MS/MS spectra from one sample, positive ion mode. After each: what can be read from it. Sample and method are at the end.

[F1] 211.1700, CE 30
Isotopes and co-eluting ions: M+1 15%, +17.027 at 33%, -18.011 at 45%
abundant: 135.117 [C10H15+ (loss of C3H8O2)]	109.102 [C8H13+ (loss of C5H10O2)]	128.005	61.985
What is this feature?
The ion is C13H23O2+. (p = 0.99). RT 254 s.

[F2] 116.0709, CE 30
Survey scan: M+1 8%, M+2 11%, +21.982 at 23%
less abundant: 88.076 [C4H10NO+ (loss of CO)]	80.877
abundant: 70.065 [C4H8N+ (loss of CH2O2)]	116.071 [C5H10NO2+ precursor]
Which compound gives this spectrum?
The ion is C5H10NO2+. May be an in-source fragment. (p = 1.00). RT 258 s.

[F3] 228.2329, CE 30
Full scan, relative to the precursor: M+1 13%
low abundance: 85.944
less abundant: 69.070 [C5H9+ (loss of C9H21NO)]	62.060 [C2H8NO+ (loss of C12H22)]	83.086 [C6H11+ (loss of C8H19NO)]
abundant: 228.233 [C14H30NO+ precursor]
Which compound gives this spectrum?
The ion is C14H30NO+. (p = 0.98). RT 261 s.

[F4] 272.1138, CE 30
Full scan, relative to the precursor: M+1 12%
less abundant: 150.019	196.061 [C9H10NO4+ (loss of C3H8O2)]	169.034	154.015 [C6H4NO4+ (loss of C6H14O2)]	265.971
abundant: 168.030 [C7H6NO4+ (loss of C5H12O2)]	182.046 [C8H8NO4+ (loss of C4H10O2)]
What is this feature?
Likely formula C12H17NO6 ([M+H]+, ion C12H18NO6+). (p = 0.90). RT 261 s.

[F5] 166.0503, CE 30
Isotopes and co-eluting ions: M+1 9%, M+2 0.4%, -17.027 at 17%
low abundance: 95.049 [C6H7O+ (loss of C2HNO2)]	110.060 [C6H8NO+ (loss of C2O2)]	138.055 [C7H8NO2+ (loss of CO)]	84.960	151.027 [C7H5NO3+•]	122.060 [C7H8NO+ (loss of CO2)]	123.045 [C7H7O2+ (loss of HNCO)]	124.087	102.970	120.081
abundant: 166.050 [C8H8NO3+ precursor]
Annotation?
[M+H]+ of C8H7NO3. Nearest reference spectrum Coixol, COc1ccc2[nH]c(=O)oc2c1; the fit is partial, so an isomer is as likely. Belongs to Benzoxazoles. RT 266 s.

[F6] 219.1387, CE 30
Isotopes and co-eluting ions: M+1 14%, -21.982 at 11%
less abundant: 164.084 [C10H12O2+•]	178.094
abundant: 177.091 [C11H13O2+ (loss of C3H6)]	219.139 [C14H19O2+ precursor]
Annotation?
The ion is C14H19O2+. (p = 0.99). RT 269 s.
Possible structures for C14H18O2 [M+H]+ (probability): 2,2,7,7-tetramethyl-3,6-dihydrofuro[3,2-g][1]benzofuran, CC1(C)Cc2ccc3c(c2O1)OC(C)(C)C3: 0.24; 2,2-dimethyl-7-(2-methylprop-2-enoxy)-3H-1-benzofuran, C=C(C)COc1cccc2c1OC(C)(C)C2: 0.17; none of these: 0.59

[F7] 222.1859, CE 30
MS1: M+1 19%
low abundance: 119.050 [C8H7O+ (loss of C6H17N)]	58.065	163.077	148.163	115.011	61.043
less abundant: 222.186 [C14H24NO+ precursor]	178.132
abundant: 177.128 [C12H17O+ (loss of C2H7N)]
Identity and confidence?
The ion is C14H24NO+. (p = 1.00). RT 270 s.

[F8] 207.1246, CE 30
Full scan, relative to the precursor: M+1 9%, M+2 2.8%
low abundance: 84.045 [C4H6NO+ (loss of C6H9N3)]	125.071	115.965	58.065	116.053	167.100	156.991	125.090	147.118	57.070
less abundant: 166.098 [C8H12N3O+ (loss of C2H3N)]	124.087 [C6H10N3+ (loss of C4H5NO)]	83.061 [C4H7N2+ (loss of C6H8N2O)]	207.125 [C10H15N4O+ precursor]	166.117	149.060
abundant: 165.114 [C8H13N4+ (loss of C2H2O)]	148.087 [C8H10N3+ (loss of C2H5NO)]
Annotation?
Likely formula C10H14N4O ([M+H]+, ion C10H15N4O+). (p = 0.80). RT 278 s.

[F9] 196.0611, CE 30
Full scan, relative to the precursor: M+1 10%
low abundance: 196.061 [C9H10NO4+ precursor]	126.973	169.033	131.951	92.967	154.014	67.029	94.028	172.977
less abundant: 150.019 [C7H4NO3+ (loss of C2H6O)]	153.078
abundant: 168.030 [C7H6NO4+ (loss of C2H4)]
Identity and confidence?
Likely formula C9H9NO4 ([M+H]+, ion C9H10NO4+). (p = 0.90). RT 279 s.
Possible structures for C9H9NO4 [M+H]+ (probability): ethyl 3-nitrobenzoate, CCOC(=O)c1cccc([N+](=O)[O-])c1: 0.08; ethyl 4-nitrobenzoate, CCOC(=O)c1ccc([N+](=O)[O-])cc1: 0.05; none of these: 0.87

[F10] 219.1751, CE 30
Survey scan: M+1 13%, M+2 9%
low abundance: 204.148	121.102 [C9H13+ (loss of C6H10O)]	108.021
less abundant: 203.144 [C14H19O+ (loss of CH4)]
abundant: 219.175 [C15H23O+ precursor]
Best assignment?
The ion is C15H23O+. (p = 0.99). RT 279 s.

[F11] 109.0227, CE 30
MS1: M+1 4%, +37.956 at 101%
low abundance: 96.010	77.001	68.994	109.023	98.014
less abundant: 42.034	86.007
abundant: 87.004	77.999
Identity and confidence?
Unknown. RT 281 s.

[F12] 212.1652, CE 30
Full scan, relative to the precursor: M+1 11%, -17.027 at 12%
less abundant: 57.070 [C4H9+ (loss of C8H13NO2)]
abundant: 149.133 [C11H17+ (loss of CH5NO2)]	166.160 [C11H20N+ (loss of CH2O2)]	83.086 [C6H11+ (loss of C6H11NO2)]	69.070 [C5H9+ (loss of C7H13NO2)]	81.070 [C6H9+ (loss of C6H13NO2)]	212.165 [C12H22NO2+ precursor]	93.070 [C7H9+ (loss of C5H13NO2)]	97.066	67.055 [C5H7+ (loss of C7H15NO2)]	167.143 [C11H19O+ (loss of CH3NO)]	95.086 [C7H11+ (loss of C5H11NO2)]	184.170 [C11H22NO+ (loss of CO)]
Annotation?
The ion is C12H22NO2+. (p = 1.00). RT 282 s.

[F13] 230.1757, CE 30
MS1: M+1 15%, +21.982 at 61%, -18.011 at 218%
less abundant: 184.170 [C11H22NO+ (loss of CH2O2)]	167.144 [C11H19O+ (loss of CH5NO2)]	83.086 [C6H11+ (loss of C6H13NO3)]	81.070 [C6H9+ (loss of C6H15NO3)]	194.156	159.116 [C12H15+ (loss of H9NO3)]	177.128 [C12H17O+ (loss of 2 H2O + NH3)]	121.101 [C9H13+ (loss of C3H11NO3)]	107.086 [C8H11+ (loss of C4H13NO3)]	100.076 [C5H10NO+ (loss of C7H14O2)]	97.102 [C7H13+ (loss of C5H11NO3)]	67.055 [C5H7+ (loss of C7H17NO3)]	97.065 [C6H9O+ (loss of C6H15NO2)]	133.026	199.051	167.164	149.096 [C10H13O+ (loss of C2H11NO2)]	58.953	69.071 [C5H9+ (loss of C7H15NO3)]
abundant: 212.165 [C12H22NO2+ (loss of H2O)]	149.133 [C11H17+ (loss of CH7NO3)]	166.159 [C11H20N+ (loss of CH2O2 + H2O)]
Which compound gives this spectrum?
Likely formula C12H23NO3 ([M+H]+, ion C12H24NO3+). Likely class: Fatty Acyls. (p = 0.96). RT 283 s.
Possible structures for C12H23NO3 [M+H]+ (probability): 12-amino-12-oxododecanoic acid, NC(=O)CCCCCCCCCCC(=O)O (in silico): 0.21; none of these: 0.79

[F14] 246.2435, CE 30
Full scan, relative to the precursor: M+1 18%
low abundance: 70.066	57.070 [C4H9+ (loss of C10H23NO2)]	102.091
less abundant: 228.233 [C14H30NO+ (loss of H2O)]	88.076	106.087	124.087
abundant: 246.243 [C14H32NO2+ precursor]
Best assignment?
The ion is C14H32NO2+. (p = 1.00). RT 284 s.

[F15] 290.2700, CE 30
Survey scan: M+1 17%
low abundance: 143.094	229.236	102.092 [C5H12NO+ (loss of C11H24O2)]	122.886	74.926
less abundant: 88.076 [C4H10NO+]	202.108	272.258	123.117 [C9H15+ (loss of C7H21NO3)]
abundant: 290.270 [C16H36NO3+ precursor]	228.233 [C14H30NO+ (loss of C2H6O2)]
What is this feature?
Likely formula C16H35NO3 ([M+H]+, ion C16H36NO3+). (p = 0.79). RT 286 s.
Possible structures for C16H35NO3 [M+H]+ (probability): N,N-bis(2-hydroxyethyl)dodecan-1-amine oxide, CCCCCCCCCCCC[N+]([O-])(CCO)CCO: 0.23; 2-[decyl-[2-(2-hydroxyethoxy)ethyl]amino]ethanol, CCCCCCCCCCN(CCO)CCOCCO: 0.21; 1-[bis(2-hydroxyethyl)amino]dodecan-2-ol, CCCCCCCCCCC(O)CN(CCO)CCO: 0.05; none of these: 0.51

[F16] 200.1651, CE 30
abundant: 81.070 [C6H9+ (loss of C5H13NO2)]	74.097 [C4H12N+ (loss of C7H10O2)]	95.086 [C7H11+ (loss of C4H11NO2)]	114.972	154.043
What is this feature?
The ion is C11H22NO2+. (p = 0.99). RT 286 s.
Possible structures for C11H18O2 [M+NH4]+ (probability): Linalyl formate, C=CC(C)(CCC=C(C)C)OC=O: 0.16; none of these: 0.84

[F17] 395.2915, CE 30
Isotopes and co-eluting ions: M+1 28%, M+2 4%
less abundant: 245.192 [C17H25O+ (loss of C5H14N2O3)]	123.117 [C9H15+]	88.076 [C4H10NO+]	150.155
abundant: 70.065 [C4H8N+]	87.092 [C4H11N2+]	330.244 [C21H32NO2+ (loss of CH7NO2)]	359.266
Which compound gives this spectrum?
The ion is C22H39N2O4+. (p = 0.98). RT 287 s.

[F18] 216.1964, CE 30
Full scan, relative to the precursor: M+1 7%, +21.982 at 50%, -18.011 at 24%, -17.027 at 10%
abundant: 97.101 [C7H13+ (loss of C5H13NO2)]	69.070 [C5H9+ (loss of C7H17NO2)]	83.086 [C6H11+ (loss of C6H15NO2)]	163.149 [C12H19+ (loss of 2 H2O + NH3)]
What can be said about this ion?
The ion is C12H26NO2+. (p = 1.00). RT 288 s.

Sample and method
Acquired on: Thermo Orbitrap Exploris 120
Sample: strain: isolate BR2; method: positive ion mode; treatment: thermophilic isolate inoculated, 55 C for 48 hours; group: thermophile; material: sterilized milk culture; chromatography: Reversed phase; ACQUITY UPLC HSS T3 (150 x 2.1mm,1.8um)
Title: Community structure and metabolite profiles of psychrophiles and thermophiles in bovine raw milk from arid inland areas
